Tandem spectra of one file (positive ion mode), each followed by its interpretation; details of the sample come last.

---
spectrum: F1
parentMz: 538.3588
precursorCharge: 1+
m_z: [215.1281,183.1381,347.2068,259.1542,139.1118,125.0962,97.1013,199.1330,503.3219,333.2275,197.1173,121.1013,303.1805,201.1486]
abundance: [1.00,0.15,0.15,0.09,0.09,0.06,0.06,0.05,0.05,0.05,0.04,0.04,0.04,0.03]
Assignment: Fragment formulas: 347.2068 C17H31O7+, 259.1542 C13H23O5+, 215.1281 C11H19O4+, 183.1381 C11H19O2+. C26H52NO10+; most likely C26H48O10 as [M+NH4]+. No structure assigned. (p = 0.99). RT 552 s.

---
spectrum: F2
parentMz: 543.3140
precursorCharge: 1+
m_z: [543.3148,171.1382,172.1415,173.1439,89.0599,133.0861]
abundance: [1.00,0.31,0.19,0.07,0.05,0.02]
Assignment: C26H48NaO10+; most likely C26H48O10 as [M+Na]+. No structure assigned. Another ion of the same compound would help confirm this. (p = 0.93). RT 553 s.

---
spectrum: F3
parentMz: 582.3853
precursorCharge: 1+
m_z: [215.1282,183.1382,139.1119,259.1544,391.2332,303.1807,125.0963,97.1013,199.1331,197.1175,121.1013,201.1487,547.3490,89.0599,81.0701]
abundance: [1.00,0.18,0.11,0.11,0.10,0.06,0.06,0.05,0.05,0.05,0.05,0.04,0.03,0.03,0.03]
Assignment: Main product ions: 215.1282 C11H19O4+, 183.1382 C11H19O2+, 139.1119 C9H15O+. C28H56NO11+; most likely C28H52O11 as [M+NH4]+. No structure assigned. (p = 0.99). RT 551 s.

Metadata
Source given for the study: environmental samples
Acquired on: Q Exactive
Preparation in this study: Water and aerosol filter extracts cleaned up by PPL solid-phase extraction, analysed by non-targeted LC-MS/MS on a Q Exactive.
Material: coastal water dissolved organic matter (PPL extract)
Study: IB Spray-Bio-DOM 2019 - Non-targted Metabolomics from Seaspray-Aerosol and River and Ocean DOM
